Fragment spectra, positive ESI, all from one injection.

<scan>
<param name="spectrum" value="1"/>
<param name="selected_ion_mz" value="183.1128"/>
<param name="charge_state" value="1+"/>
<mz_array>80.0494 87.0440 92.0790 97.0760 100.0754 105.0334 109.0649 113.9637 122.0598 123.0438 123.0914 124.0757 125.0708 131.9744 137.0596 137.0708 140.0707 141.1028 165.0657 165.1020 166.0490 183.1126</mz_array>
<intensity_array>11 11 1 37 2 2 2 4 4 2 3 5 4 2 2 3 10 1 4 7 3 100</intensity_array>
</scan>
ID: Ion formula C9H15N2O2+; adduct and structure open. It comes off at 7.2 min.
Assigned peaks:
  80.0494 = C5H6N+
  87.0440 = C4H7O2+
  97.0760 = C5H9N2+
  100.0754 = C5H10NO+
  105.0334 = C7H5O+
  109.0649 = C7H9O+
  122.0598 = C7H8NO+
  123.0438 = C7H7O2+
  123.0914 = C7H11N2+
  124.0757 = C7H10NO+
  125.0708 = C6H9N2O+
  137.0596 = C8H9O2+
  137.0708 = C7H9N2O+
  140.0707 = C7H10NO2+
  165.1020 = C9H13N2O+
  183.1126 = precursor

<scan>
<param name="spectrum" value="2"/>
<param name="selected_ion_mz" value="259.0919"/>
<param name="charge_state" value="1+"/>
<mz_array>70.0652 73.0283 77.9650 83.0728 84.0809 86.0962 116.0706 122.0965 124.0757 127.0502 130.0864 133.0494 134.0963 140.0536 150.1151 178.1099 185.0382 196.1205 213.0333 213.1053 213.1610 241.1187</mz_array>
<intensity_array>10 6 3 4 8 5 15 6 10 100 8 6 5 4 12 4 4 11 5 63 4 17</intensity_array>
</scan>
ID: Likely formula C10H14N2O6 ([M+H]+, ion C10H15N2O6+). It comes off at 7.3 min.
Assigned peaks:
  70.0652 = C4H8N+
  73.0283 = C3H5O2+
  84.0809 = C5H10N+
  86.0962 = C5H12N+
  116.0706 = C5H10NO2+
  122.0965 = C8H12N+
  124.0757 = C7H10NO+
  127.0502 = C5H7N2O2+
  130.0864 = C6H12NO2+
  133.0494 = C5H9O4+
  134.0963 = C9H12N+
Ranked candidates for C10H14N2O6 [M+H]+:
  5-Methyluridine, Cc1cn(C2OC(CO)C(O)C2O)c(=O)[nH]c1=O: 10%
  3-Methyluridine, Cn1c(=O)ccn(C2OC(CO)C(O)C2O)c1=O: 5%
  not listed: 85%

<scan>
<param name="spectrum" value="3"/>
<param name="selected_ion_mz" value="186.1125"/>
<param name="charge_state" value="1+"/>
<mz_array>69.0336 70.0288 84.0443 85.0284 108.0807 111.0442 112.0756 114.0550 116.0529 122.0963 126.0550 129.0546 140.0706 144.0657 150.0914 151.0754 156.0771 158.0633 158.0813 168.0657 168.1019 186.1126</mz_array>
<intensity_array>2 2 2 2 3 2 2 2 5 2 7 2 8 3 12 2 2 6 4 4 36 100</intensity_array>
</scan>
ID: Likely formula C9H15NO3 ([M+H]+, ion C9H16NO3+). It comes off at 7.3 min.
Assigned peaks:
  69.0336 = C4H5O+
  70.0288 = C3H4NO+
  84.0443 = C4H6NO+
  85.0284 = C4H5O2+
  108.0807 = C7H10N+
  111.0442 = C6H7O2+
  112.0756 = C6H10NO+
  114.0550 = C5H8NO2+
  122.0963 = C8H12N+
  126.0550 = C6H8NO2+
  129.0546 = C6H9O3+
  140.0706 = C7H10NO2+
  144.0657 = C6H10NO3+
  150.0914 = C9H12NO+
  151.0754 = C9H11O2+
  158.0813 = C7H12NO3+
  168.1019 = C9H14NO2+
  186.1126 = precursor
Ranked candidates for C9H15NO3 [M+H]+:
  Ecgonine, CN1C2CCC1C(C(=O)O)C(O)C2: 27%
  8-keto-7-aminoperlagonic acid, CC(=O)C(=N)CCCCCC(=O)O: 4%
  not listed: 69%

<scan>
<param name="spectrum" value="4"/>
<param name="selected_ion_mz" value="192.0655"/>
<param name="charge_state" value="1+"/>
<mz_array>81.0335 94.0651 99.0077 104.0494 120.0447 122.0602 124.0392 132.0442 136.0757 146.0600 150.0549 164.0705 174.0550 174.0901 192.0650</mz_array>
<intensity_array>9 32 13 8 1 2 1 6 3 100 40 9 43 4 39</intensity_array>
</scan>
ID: Ion formula C10H10NO3+; adduct and structure open. It comes off at 7.3 min.
Assigned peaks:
  81.0335 = C5H5O+
  94.0651 = C6H8N+
  99.0077 = C4H3O3+
  104.0494 = C7H6N+
  132.0442 = C8H6NO+
  146.0600 = C9H8NO+
  150.0549 = C8H8NO2+
  164.0705 = C9H10NO2+
  174.0550 = C10H8NO2+
  192.0650 = precursor

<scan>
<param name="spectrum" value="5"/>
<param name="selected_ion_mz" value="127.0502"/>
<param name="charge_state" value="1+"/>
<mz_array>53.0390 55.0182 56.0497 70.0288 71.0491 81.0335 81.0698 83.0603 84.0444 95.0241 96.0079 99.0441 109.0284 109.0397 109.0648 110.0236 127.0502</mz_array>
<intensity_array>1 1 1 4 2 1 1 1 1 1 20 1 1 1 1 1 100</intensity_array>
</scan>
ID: Ion formula C5H7N2O2+; adduct and structure open. Class: Diazines. It comes off at 7.3 min.
Assigned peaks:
  55.0182 = C3H3O+
  70.0288 = C3H4NO+
  71.0491 = C4H7O+
  95.0241 = C4H3N2O+
  96.0079 = C4H2NO2+
  109.0397 = C5H5N2O+
  110.0236 = C5H4NO2+
  127.0502 = precursor

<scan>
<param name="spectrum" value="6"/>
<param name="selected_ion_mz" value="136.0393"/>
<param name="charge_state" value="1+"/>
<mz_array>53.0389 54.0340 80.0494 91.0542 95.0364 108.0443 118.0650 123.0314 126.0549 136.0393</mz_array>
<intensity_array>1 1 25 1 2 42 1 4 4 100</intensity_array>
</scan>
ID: Ion formula C7H6NO2+; adduct and structure open. Class: Benzene and substituted derivatives. It comes off at 7.3 min.
Assigned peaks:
  80.0494 = C5H6N+
  108.0443 = C6H6NO+
  123.0314 = C6H5NO2+•
  136.0393 = precursor

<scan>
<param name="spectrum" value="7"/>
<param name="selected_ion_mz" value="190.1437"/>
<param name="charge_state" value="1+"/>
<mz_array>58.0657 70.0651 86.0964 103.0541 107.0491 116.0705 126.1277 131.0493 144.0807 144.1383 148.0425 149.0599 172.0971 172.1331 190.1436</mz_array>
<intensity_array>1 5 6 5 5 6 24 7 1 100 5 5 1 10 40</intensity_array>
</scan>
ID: Likely formula C9H19NO3 ([M+H]+, ion C9H20NO3+). Class: Carboxylic acids and derivatives. It comes off at 7.3 min.
Assigned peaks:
  70.0651 = C4H8N+
  86.0964 = C5H12N+
  103.0541 = C8H7+
  116.0705 = C5H10NO2+
  126.1277 = C8H16N+
  144.1383 = C8H18NO+
  172.1331 = C9H18NO2+
  190.1436 = precursor
Ranked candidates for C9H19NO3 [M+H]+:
  2-(2-hydroxypropylamino)-3-methylpentanoic acid, CCC(C)C(NCC(C)O)C(=O)O: 19%
  2-(2-hydroxypropylamino)hexanoic acid, CCCCC(NCC(C)O)C(=O)O: 13%
  2-(2-hydroxypropylamino)-4-methylpentanoic acid, CC(C)CC(NCC(C)O)C(=O)O: 4%
  not listed: 64%

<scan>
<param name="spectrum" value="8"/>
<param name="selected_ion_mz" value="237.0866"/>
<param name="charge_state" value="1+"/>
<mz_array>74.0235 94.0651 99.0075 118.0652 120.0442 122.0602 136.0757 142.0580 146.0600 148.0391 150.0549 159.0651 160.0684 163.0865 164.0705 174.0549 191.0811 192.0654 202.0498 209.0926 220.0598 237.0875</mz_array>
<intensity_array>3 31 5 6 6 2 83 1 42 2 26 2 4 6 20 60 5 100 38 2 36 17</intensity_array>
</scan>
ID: Formylkynurenine, C11H12N2O4, [M+H]+, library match (level 2). SMILES NC(CC(=O)c1ccccc1NC=O)C(=O)O. (Organic oxygen compounds > Organooxygen compounds). It comes off at 7.4 min.
Assigned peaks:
  74.0235 = C2H4NO2+
  94.0651 = C6H8N+
  99.0075 = C4H3O3+
  118.0652 = C8H8N+
  120.0442 = C7H6NO+ (*c1ccccc1NC=O)
  122.0602 = C7H8NO+ (*c1ccccc1NC=O)
  136.0757 = C8H10NO+
  146.0600 = C9H8NO+
  148.0391 = C8H6NO2+ (*C(=O)c1ccccc1NC=O)
  150.0549 = C8H8NO2+ (*C(=O)c1ccccc1NC=O)
  163.0865 = C9H11N2O+
  164.0705 = C9H10NO2+ (*CC(=O)c1ccccc1NC=O)
  174.0549 = C10H8NO2+
  191.0811 = C10H11N2O2+
  192.0654 = C10H10NO3+
  202.0498 = C11H8NO3+
  220.0598 = C11H10NO4+
  237.0875 = precursor

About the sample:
Source: Homo sapiens
This injection: treatment: smokers; material: urine; method: LC-MS/MS positive, data-dependent MS2 setting IE1
Study: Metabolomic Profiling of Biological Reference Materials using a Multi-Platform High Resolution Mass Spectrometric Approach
Tags: Metabolomics, Biofluid
Repository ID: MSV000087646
